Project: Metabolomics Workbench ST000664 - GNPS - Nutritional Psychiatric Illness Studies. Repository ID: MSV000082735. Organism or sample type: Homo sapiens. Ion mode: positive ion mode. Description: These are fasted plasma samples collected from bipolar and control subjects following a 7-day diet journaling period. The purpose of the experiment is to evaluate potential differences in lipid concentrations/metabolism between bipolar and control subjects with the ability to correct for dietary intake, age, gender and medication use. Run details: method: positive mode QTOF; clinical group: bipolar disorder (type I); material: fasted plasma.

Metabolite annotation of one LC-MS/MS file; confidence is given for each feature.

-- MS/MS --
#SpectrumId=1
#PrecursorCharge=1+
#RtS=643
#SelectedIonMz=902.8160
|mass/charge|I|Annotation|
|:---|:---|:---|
|603.5303|1000||
|902.8096|759|C57H108NO6+ precursor|
|601.5157|659|C39H69O4+|
|605.5455|602||
|629.5482|311|C41H73O4+|
|885.7878|274|C57H105O6+ (NH3 lost)|
|577.5176|234|C37H69O4+|
|575.5022|137|C37H67O4+|
|899.9177|61||
|339.2903|52|C21H39O3+|
|265.2533|51|C18H33O+|
|867.7773|48|C57H103O5+ (H2O + NH3 lost)|
|263.2376|46|C18H31O+|
|605.1427|39||
|631.5606|27||
|341.3053|26||
|579.5327|18||
|604.5675|17||
Interpretation: triacylglycerol; TG 54:3; C57H104O6; [M+NH4]+. Only the total of carbons and double bonds is known.

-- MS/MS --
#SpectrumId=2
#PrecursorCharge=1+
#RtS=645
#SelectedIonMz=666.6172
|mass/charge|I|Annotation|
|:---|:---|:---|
|369.3509|1000|C27H45+|
|666.6142|132|C45H80NO2+ precursor|
|161.1328|92|C12H17+|
|243.2115|86|C18H27+|
|147.1173|78|C11H15+|
|287.2742|60|C21H35+|
|259.2429|59|C19H31+|
|135.1174|59|C10H15+|
|175.1485|58|C13H19+|
|233.2267|56|C17H29+|
|370.7615|52||
|257.2270|52|C19H29+|
|370.1600|52||
|370.9033|49||
|370.4502|49||
|215.1800|47|C16H23+|
|203.1797|46|C15H23+|
|189.1641|43|C14H21+|
Interpretation: Level 3: CE 18:2 | C45H76O2 | [M+NH4]+.

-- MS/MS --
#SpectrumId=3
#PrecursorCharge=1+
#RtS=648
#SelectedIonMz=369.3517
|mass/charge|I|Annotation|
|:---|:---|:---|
|369.3506|1000|C27H45+ precursor|
|161.1329|439|C12H17+|
|147.1174|370|C11H15+|
|135.1176|238|C10H15+|
|175.1485|191|C13H19+ (C14H26 lost)|
|149.1328|156|C11H17+|
|215.1794|152|C16H23+ (C11H22 lost)|
|243.2110|147|C18H27+ (C9H18 lost)|
|133.1016|122|C10H13+|
|259.2419|120|C19H31+ (C8H14 lost)|
|257.2267|114|C19H29+ (C8H16 lost)|
|189.1638|107|C14H21+ (C13H24 lost)|
|287.2732|104|C21H35+ (C6H10 lost)|
|109.1021|101|C8H13+|
|95.0868|100||
|203.1795|100|C15H23+ (C12H22 lost)|
|119.0861|100|C9H11+|
|233.2267|99|C17H29+ (C10H16 lost)|
Interpretation: Ion formula C27H45+; adduct and structure open. Class: Steroids and steroid derivatives. Possibly formed in the source. (p = 1.00)

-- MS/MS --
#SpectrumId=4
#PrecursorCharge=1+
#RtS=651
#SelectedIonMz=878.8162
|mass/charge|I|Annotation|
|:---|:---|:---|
|605.5457|1000||
|577.5147|995||
|579.5294|895||
|878.8089|588|C55H108NO6+ precursor|
|551.5021|168|C35H67O4+|
|861.7875|92|C55H105O6+ (NH3 lost)|
|875.9992|68||
|578.5268|61||
|265.2532|61|C18H33O+|
|607.1614|57||
|607.5553|55||
|239.2376|41|C16H31O+|
|579.0916|39||
|603.6114|35||
|581.1133|34||
|267.2684|34||
|575.6708|32||
|604.5361|28||
Interpretation: triacylglycerol; TG 52:1; C55H104O6; [M+NH4]+. Only the total of carbons and double bonds is known.

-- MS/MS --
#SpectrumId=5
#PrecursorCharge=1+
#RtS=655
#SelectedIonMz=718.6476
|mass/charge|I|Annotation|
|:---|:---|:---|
|369.3519|1000|C27H45+|
|718.6436|406|C49H84NO2+ precursor|
|397.3838|168|C29H49+|
|161.1333|25||
|243.2091|23||
|147.1157|21||
|701.6172|17||
|259.2397|15||
|175.1481|13||
|233.2274|13||
|149.1319|12||
|215.1792|12||
|287.2763|12||
|257.2249|10||
Interpretation: CE 22:4, C49H80O2, [M+NH4]+; cholesteryl ester by its class-specific fragments.

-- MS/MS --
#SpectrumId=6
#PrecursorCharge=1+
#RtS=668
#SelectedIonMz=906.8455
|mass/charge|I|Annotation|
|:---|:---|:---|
|906.8439|1000|C57H112NO6+ precursor|
|605.5493|791|C39H73O4+|
|607.5653|501|C39H75O4+|
|633.5807|178|C41H77O4+|
|577.5203|125|C37H69O4+|
|579.5320|35|C37H71O4+|
|635.5935|20||
|606.5560|15||
|889.8096|13||
|551.5038|13||
|549.4849|12||
|661.6100|11||
|603.6273|9||
|903.9202|8||
Interpretation: Level 3: TG 54:1 | C57H108O6 | [M+NH4]+. Only the total of carbons and double bonds is known.

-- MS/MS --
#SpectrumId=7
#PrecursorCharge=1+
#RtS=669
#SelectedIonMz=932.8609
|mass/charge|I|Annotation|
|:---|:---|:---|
|932.8592|1000|C59H114NO6+ precursor|
|633.5798|379|C41H77O4+|
|631.5652|200|C41H75O4+|
|659.5958|196|C43H79O4+|
|603.5329|175|C39H71O4+|
|605.5487|139|C39H73O4+|
|635.5950|121|C41H79O4+|
|577.5183|103|C37H69O4+|
|575.5023|99|C37H67O4+|
|661.6096|32|C43H81O4+|
|915.8332|20|C59H111O6+ (NH3 lost)|
|929.8721|13||
|607.5666|12||
|687.6277|8||
|547.4724|8||
|549.4899|7||
|265.2545|6||
|579.5269|5||
Interpretation: triacylglycerol; TG 56:2; C59H110O6; [M+NH4]+.

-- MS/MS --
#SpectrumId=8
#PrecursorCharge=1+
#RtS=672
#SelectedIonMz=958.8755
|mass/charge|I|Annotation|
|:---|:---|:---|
|958.8771|1000|C61H116NO6+ precursor|
|659.5935|273|C43H79O4+|
|661.6085|167||
|603.5308|110||
|601.5173|109|C39H69O4+|
|685.6118|77|C45H81O4+|
|575.5043|53|C37H67O4+|
|657.5803|43|C43H77O4+|
|941.8556|33|C61H113O6+ (NH3 lost)|
|573.4877|26|C37H65O4+|
|687.6276|21|C45H83O4+|
|605.5457|12||
|631.5652|12|C41H75O4+|
|635.5952|11||
|577.5248|9||
|633.5777|8||
|663.6250|8||
|658.5883|7||
Interpretation: [M+NH4]+ of TG 58:3, C61H112O6 (rule-based lipid annotation).

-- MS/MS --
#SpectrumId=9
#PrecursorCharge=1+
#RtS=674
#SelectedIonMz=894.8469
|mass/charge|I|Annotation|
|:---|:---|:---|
|894.8430|1000|C56H112NO6+ precursor|
|621.5814|165|C40H77O4+|
|649.6130|109|C42H81O4+|
|593.5484|103|C38H73O4+|
|635.5938|83|C41H79O4+|
|607.5598|61||
|509.4568|38|C32H61O4+|
|523.4702|28|C33H63O4+|
|579.5321|21|C37H71O4+|
|551.5139|18||
|495.4404|18|C31H59O4+|
|565.5140|17||
|537.4946|17||
|859.7183|15||
|677.6405|15|C44H85O4+|
|663.6266|12|C43H83O4+|
|651.6100|11||
|594.5820|10|C38H76NO3+|
Interpretation: triacylglycerol; TG 53:0; C56H108O6; [M+NH4]+.

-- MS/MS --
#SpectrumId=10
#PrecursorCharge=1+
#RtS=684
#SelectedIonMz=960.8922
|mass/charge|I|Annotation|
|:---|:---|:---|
|960.8935|1000|C61H118NO6+ precursor|
|687.6262|229|C45H83O4+|
|575.5006|198|C37H67O4+|
|663.6241|190||
|661.6108|171|C43H81O4+|
|603.5331|108|C39H71O4+|
|659.5977|56|C43H79O4+|
|689.6439|47|C45H85O4+|
|577.5148|38||
|605.5484|12|C39H73O4+|
|943.8683|11|C61H115O6+ (NH3 lost)|
|957.8195|6||
|263.2373|5||
|925.8228|5||
Interpretation: [M+NH4]+ of TG 58:2, C61H114O6 (rule-based lipid annotation).

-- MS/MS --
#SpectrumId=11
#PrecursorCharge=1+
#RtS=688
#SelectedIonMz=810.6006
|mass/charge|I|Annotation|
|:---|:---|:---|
|810.5958|1000|C46H85NO8P+ precursor|
|184.0734|114|C5H15NO4P+|
|537.4866|84|C34H65O4+|
|551.4996|48||
|616.1759|28||
|750.5792|26|C44H81NO6P+ (C2H4O2 lost)|
|523.4645|19||
|565.5153|16||
|751.5778|10||
|369.3474|10||
|627.5132|10||
|751.4910|9||
|807.9779|9||
|751.5421|8||
|370.3525|8||
|725.5486|8|C42H78O7P+ (C4H7NO lost)|
|793.5273|7||
|793.5596|7||
Interpretation: PC 38:4, C46H84NO8P, [M+H]+; phosphatidylcholine by its class-specific fragments.

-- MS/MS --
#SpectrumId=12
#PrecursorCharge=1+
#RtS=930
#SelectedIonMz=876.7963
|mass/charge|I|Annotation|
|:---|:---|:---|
|876.7981|1000|C55H106NO6+ precursor|
|577.5175|538|C37H69O4+|
|603.5322|304|C39H71O4+|
|579.5285|31||
|575.5043|23|C37H67O4+|
|576.5061|19||
|605.5493|16||
|602.5258|16||
|578.5178|14||
|859.7729|12||
|265.2516|10||
|601.5323|6||
Interpretation: Lipid: TG 52:2 (C55H102O6, [M+NH4]+). Only the total of carbons and double bonds is known.
